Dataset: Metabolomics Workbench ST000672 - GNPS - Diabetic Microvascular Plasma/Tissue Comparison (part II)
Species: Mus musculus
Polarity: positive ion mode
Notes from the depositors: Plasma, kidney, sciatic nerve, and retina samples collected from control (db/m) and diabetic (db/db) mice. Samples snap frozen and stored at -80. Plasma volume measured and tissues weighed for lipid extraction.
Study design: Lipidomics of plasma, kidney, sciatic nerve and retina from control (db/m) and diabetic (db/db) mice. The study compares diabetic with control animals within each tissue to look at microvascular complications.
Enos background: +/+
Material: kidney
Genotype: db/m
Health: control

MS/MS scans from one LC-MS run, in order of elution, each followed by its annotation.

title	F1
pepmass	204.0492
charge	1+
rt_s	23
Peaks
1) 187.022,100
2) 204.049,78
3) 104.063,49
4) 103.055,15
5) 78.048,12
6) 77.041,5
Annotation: The precursor loses H3N (ammonia) to 187.022. 4-(2-Aminoethyl)benzenesulfonyl fluoride, C8H10FNO2S, [M+H]+, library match (level 2). SMILES S(=O)(=O)(F)c1ccc(CCN)cc1. Compound class: Benzenoids / Benzene and substituted derivatives.

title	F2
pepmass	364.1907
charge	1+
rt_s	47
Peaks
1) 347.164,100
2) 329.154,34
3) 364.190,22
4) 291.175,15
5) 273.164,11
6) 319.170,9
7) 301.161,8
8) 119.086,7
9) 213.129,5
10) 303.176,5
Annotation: Fragments: 347.164 C23H23O3+, 329.154 C23H21O2+. The ion is C23H26NO3+. Estimated probability 0.98.

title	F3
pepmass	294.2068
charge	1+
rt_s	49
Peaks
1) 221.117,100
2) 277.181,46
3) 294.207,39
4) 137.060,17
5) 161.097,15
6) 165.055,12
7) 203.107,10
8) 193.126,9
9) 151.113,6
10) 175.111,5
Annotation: Assigned ions: 277.181 C17H25O3+, 221.117 C13H17O3+. The ion is C17H28NO3+. Estimated probability 1.00.

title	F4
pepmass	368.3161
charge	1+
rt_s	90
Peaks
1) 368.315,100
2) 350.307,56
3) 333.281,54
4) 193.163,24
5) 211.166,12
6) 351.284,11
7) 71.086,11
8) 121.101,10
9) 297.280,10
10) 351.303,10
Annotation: The ion is C22H42NO3+. Estimated probability 0.92.
Possible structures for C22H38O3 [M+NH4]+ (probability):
CC(O)C1(O)CC2C3CCC4(C)CC(O)CCC4(C)C3CCC2(C)C1, p=15%
CC(O)C1(O)CCC2C3CCC4(C)CC(O)CCC4(C)C3CCC21C, p=6%
not listed, p=79%

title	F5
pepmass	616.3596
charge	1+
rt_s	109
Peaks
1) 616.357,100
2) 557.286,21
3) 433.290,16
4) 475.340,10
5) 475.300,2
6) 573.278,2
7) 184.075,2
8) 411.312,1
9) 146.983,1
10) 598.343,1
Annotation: Fragment formulas: 557.286 C26H47NaO9P+, 475.340 C27H48NaO5+, 475.300 C28H44O4P+, 433.290 C26H42O3P+. The ion is C29H56NNaO9P+. Likely class: Glycerophospholipids. Estimated probability 0.91.

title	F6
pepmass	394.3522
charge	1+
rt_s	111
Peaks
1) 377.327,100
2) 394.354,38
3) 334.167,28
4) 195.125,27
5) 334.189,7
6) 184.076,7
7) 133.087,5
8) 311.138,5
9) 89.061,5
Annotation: Peaks explained: 377.327 C21H45O5+, 195.125 C8H19O5+. Likely formula C21H44O5 ([M+NH4]+, ion C21H48NO5+). Likely class: Organooxygen compounds. Estimated probability 0.96.
Possible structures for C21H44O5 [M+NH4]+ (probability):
2-[2-[2-(2-tridecoxyethoxy)ethoxy]ethoxy]ethanol, CCCCCCCCCCCCCOCCOCCOCCOCCO, p=46%
2-[2-[2-[2-(11-methyldodecoxy)ethoxy]ethoxy]ethoxy]ethanol, CC(C)CCCCCCCCCCOCCOCCOCCOCCO, p=8%
not listed, p=46%

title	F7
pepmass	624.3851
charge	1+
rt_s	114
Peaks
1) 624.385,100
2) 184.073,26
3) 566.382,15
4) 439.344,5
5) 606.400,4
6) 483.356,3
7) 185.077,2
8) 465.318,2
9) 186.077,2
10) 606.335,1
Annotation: Fragment formulas: 566.382 C28H57NO8P+, 465.318 C27H46O4P+, 439.344 C26H47O5+. Likely formula C30H58NO10P ([M+H]+, ion C30H59NO10P+). Likely class: Glycerophospholipids. Estimated probability 0.91.

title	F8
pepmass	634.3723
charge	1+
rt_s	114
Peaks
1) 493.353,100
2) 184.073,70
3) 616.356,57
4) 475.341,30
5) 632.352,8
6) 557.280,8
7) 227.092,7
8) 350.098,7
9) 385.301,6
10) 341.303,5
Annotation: The ion is C31H57NO10P+. Likely class: Glycerophospholipids. Estimated probability 0.95.
